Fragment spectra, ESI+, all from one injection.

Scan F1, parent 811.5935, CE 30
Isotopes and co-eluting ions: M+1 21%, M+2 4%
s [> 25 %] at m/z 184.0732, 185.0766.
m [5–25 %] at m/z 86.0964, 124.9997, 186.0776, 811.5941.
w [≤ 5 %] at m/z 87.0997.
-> No annotation. Elutes at 4.9 min.

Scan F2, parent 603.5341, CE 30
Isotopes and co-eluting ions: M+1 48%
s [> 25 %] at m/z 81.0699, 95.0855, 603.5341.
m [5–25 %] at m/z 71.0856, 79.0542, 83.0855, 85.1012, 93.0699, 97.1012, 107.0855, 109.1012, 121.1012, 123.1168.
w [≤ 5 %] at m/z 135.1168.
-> Ion formula C39H71O4+; adduct and structure open. Elutes at 4.9 min.
Annotated peaks: 71.0856 C5H11+; 79.0542 C6H7+; 81.0699 C6H9+; 83.0855 C6H11+; 85.1012 C6H13+; 93.0699 C7H9+; 95.0855 C7H11+; 97.1012 C7H13+; 107.0855 C8H11+; 109.1012 C8H13+; 121.1012 C9H13+; 123.1168 C9H15+; 135.1168 C10H15+; 603.5341 C39H71O4+ (precursor)

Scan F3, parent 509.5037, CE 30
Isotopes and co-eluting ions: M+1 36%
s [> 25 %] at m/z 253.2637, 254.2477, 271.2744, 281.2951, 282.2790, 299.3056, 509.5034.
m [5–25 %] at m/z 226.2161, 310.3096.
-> Ion C32H65N2O2+, likely [M+H]+ of C32H64N2O2; structure open. Elutes at 5.1 min.
Structure candidates for C32H64N2O2 [M+H]+, most likely first: N-[2-(tetradecanoylamino)ethyl]hexadecanamide, CCCCCCCCCCCCCCCC(=O)NCCNC(=O)CCCCCCCCCCCCC: 50%; something else: 50%
Annotated peaks: 226.2161 C14H28NO+; 253.2637 C16H33N2+; 254.2477 C16H32NO+; 271.2744 C16H35N2O+; 281.2951 C18H37N2+; 282.2790 C18H36NO+; 299.3056 C18H39N2O+; 310.3096 C20H40NO+; 509.5034 C32H65N2O2+ (precursor)

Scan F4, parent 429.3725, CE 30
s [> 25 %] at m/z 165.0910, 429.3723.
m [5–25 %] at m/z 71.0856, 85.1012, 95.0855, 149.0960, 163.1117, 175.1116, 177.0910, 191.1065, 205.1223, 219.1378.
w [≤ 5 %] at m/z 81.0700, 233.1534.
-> Unknown. Elutes at 5.1 min.

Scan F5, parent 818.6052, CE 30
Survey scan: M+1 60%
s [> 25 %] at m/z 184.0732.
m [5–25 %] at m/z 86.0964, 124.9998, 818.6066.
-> Lipid: PC O-40:7 (C48H84NO7P, [M+H]+). Elutes at 5.2 min.
Annotated peaks: 86.0964 C5H12N+; 124.9998 C2H6O4P+; 184.0732 C5H15NO4P+; 818.6066 C48H85NO7P+ (precursor)

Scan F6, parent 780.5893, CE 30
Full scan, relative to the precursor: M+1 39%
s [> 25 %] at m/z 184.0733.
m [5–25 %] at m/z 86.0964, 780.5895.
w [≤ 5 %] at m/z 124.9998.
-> Ion C45H83NO7P+, likely [M+H]+ of C45H82NO7P; structure open. Class: Glycerophospholipids. Elutes at 5.3 min.
Annotated peaks: 86.0964 C5H12N+; 124.9998 C2H6O4P+; 184.0733 C5H15NO4P+; 780.5895 C45H83NO7P+ (precursor)

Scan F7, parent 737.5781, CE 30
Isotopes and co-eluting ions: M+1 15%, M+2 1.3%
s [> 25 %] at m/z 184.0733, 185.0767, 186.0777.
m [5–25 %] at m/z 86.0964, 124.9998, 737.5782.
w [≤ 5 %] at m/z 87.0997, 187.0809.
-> Unknown. Elutes at 5.3 min.

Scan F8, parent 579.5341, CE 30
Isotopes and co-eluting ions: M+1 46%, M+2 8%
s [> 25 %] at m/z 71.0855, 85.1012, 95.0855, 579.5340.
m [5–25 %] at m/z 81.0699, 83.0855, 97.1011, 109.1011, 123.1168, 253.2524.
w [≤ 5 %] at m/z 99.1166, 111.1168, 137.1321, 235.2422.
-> Best ion formula, uncertain: C37H71O4+. Elutes at 5.4 min.
Annotated peaks: 71.0855 C5H11+; 81.0699 C6H9+; 83.0855 C6H11+; 85.1012 C6H13+; 95.0855 C7H11+; 97.1011 C7H13+; 99.1166 C7H15+; 109.1011 C8H13+; 111.1168 C8H15+; 123.1168 C9H15+; 137.1321 C10H17+; 235.2422 C17H31+; 253.2524 C17H33O+; 579.5340 C37H71O4+ (precursor)

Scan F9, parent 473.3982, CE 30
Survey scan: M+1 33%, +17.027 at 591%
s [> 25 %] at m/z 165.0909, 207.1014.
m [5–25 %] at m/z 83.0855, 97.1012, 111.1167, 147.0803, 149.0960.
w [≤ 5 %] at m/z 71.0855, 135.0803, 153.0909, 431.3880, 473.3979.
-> C31H52O3, seen as [M+H]+. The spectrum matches alpha-TOCHOPHERYL ACETATE, CC(=O)Oc1c(C)c(C)c2c(c1C)CCC(C)(CCCC(C)CCCC(C)CCCC(C)C)O2 (MSI level 2). The spectrum does not place double bonds or branches. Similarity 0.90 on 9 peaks. Elutes at 5.5 min.
Annotated peaks: 83.0855 C6H11+; 97.1012 C7H13+; 111.1167 C8H15+; 147.0803 C10H11O+; 149.0960 C10H13O+; 153.0909 C9H13O2+; 165.0909 C10H13O2+; 207.1014 C12H15O3+; 431.3880 C29H51O2+ (C2H2O lost); 473.3979 C31H53O3+ (precursor)

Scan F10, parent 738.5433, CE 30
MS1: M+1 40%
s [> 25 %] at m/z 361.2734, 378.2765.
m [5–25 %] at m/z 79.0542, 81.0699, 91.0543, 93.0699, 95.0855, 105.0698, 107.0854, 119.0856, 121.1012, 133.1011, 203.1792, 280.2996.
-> Ion C42H77NO7P+, likely [M+H]+ of C42H76NO7P; structure open. Elutes at 5.6 min.
Annotated peaks: 79.0542 C6H7+; 81.0699 C6H9+; 91.0543 C7H7+; 93.0699 C7H9+; 95.0855 C7H11+; 105.0698 C8H9+; 107.0854 C8H11+; 119.0856 C9H11+; 121.1012 C9H13+; 133.1011 C10H13+; 203.1792 C15H23+; 280.2996 C19H38N+; 361.2734 C23H37O3+; 378.2765 C19H41NO4P+

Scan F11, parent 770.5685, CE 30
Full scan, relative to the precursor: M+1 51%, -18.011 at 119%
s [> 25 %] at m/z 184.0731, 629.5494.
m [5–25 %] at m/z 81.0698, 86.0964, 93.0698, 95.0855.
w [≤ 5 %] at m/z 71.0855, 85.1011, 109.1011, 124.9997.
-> Ion formula C43H81NO8P+; adduct and structure open. Elutes at 5.9 min.
Annotated peaks: 81.0698 C6H9+; 86.0964 C5H12N+; 93.0698 C7H9+; 95.0855 C7H11+; 124.9997 C2H6O4P+; 184.0731 C5H15NO4P+; 629.5494 C41H73O4+

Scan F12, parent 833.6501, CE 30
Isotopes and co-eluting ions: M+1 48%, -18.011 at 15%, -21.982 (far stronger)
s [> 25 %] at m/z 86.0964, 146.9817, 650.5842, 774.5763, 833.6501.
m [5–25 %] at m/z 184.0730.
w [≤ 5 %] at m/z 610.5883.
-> Ion C47H91N2NaO6P+, likely [M+Na]+ of C47H91N2O6P; structure open. Elutes at 6.0 min.
Annotated peaks: 86.0964 C5H12N+; 146.9817 C2H5NaO4P+; 610.5883 C40H77NNaO+; 774.5763 C44H82NNaO6P+ (C3H9N lost); 833.6501 C47H91N2NaO6P+ (precursor)

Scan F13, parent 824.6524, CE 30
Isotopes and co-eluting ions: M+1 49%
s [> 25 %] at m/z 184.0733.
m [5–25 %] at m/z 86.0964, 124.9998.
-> [M+H]+ of PC O-40:4, C48H90NO7P. Elutes at 6.3 min.
Annotated peaks: 86.0964 C5H12N+; 124.9998 C2H6O4P+; 184.0733 C5H15NO4P+

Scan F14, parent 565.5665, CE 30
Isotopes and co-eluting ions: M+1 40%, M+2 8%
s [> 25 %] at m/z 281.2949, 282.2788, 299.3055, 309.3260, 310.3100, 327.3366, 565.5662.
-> Ion formula C36H73N2O2+; adduct and structure open. Class: Fatty Acyls. Elutes at 6.4 min.
Annotated peaks: 281.2949 C18H37N2+; 282.2788 C18H36NO+; 299.3055 C18H39N2O+; 309.3260 C20H41N2+; 310.3100 C20H40NO+; 327.3366 C20H43N2O+; 565.5662 C36H73N2O2+ (precursor)

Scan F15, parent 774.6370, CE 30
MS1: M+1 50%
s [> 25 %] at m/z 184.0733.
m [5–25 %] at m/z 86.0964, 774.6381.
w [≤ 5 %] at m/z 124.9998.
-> Ion C44H89NO7P+, likely [M+H]+ of C44H88NO7P; structure open. Elutes at 6.4 min.
Annotated peaks: 86.0964 C5H12N+; 184.0733 C5H15NO4P+; 774.6381 C44H89NO7P+ (precursor)

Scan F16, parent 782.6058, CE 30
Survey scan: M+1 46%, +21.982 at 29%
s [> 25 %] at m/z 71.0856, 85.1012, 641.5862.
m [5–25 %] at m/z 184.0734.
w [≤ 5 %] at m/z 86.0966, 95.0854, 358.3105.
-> Ion formula C45H85NO7P+; adduct and structure open. Elutes at 6.5 min.
Annotated peaks: 71.0856 C5H11+; 85.1012 C6H13+; 184.0734 C5H15NO4P+; 358.3105 C24H40NO+; 641.5862 C43H77O3+

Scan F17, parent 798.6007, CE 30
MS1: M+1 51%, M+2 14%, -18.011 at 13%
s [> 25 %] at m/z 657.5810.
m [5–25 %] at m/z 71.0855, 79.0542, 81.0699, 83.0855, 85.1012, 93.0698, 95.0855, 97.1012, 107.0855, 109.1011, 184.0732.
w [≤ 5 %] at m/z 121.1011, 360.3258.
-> Ion formula C45H85NO8P+; adduct and structure open. Elutes at 6.5 min.
Annotated peaks: 71.0855 C5H11+; 79.0542 C6H7+; 81.0699 C6H9+; 83.0855 C6H11+; 85.1012 C6H13+; 93.0698 C7H9+; 95.0855 C7H11+; 97.1012 C7H13+; 107.0855 C8H11+; 109.1011 C8H13+; 121.1011 C9H13+; 184.0732 C5H15NO4P+; 360.3258 C24H42NO+; 657.5810 C43H77O4+

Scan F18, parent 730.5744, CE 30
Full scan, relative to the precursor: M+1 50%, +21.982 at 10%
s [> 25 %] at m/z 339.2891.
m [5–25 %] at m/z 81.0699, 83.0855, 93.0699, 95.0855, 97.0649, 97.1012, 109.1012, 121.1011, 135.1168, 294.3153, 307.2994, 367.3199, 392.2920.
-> Ion formula C41H81NO7P+; adduct and structure open. Elutes at 6.5 min.
Annotated peaks: 81.0699 C6H9+; 83.0855 C6H11+; 93.0699 C7H9+; 95.0855 C7H11+; 97.0649 C6H9O+; 97.1012 C7H13+; 109.1012 C8H13+; 121.1011 C9H13+; 135.1168 C10H15+; 294.3153 C20H40N+; 307.2994 C21H39O+; 339.2891 C21H39O3+; 367.3199 C23H43O3+; 392.2920 C20H43NO4P+

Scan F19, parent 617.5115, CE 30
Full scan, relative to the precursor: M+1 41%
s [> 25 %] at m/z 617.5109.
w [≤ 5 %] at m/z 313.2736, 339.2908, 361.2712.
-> Best ion formula, uncertain: C37H70NaO5+. Elutes at 6.8 min.
Annotated peaks: 313.2736 C19H37O3+; 361.2712 C21H38NaO3+; 617.5109 C37H70NaO5+ (precursor)

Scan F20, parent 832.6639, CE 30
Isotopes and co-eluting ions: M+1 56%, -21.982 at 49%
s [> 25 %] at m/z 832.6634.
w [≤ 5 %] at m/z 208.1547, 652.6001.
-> [M+Na]+ of HexCer 42:2;O2, C48H91NO8. This ion alone may not settle the call. Elutes at 6.8 min.
Annotated peaks: 208.1547 C9H22NO4+; 652.6001 C42H79NNaO2+; 832.6634 C48H91NNaO8+ (precursor)

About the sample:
Sample origin: Homo sapiens
Instrument: Thermo Q Exactive HF hybrid Orbitrap
Study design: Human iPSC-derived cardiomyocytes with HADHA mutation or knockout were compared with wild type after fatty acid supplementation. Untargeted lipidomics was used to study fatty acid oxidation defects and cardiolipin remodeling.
Time: 12 days
Treatment: fatty acid supplementation
Genotype: wild type
Mass range: lowmz
Method: reversed phase C18, positive mode
Material: iPSC-derived cardiomyocytes
Data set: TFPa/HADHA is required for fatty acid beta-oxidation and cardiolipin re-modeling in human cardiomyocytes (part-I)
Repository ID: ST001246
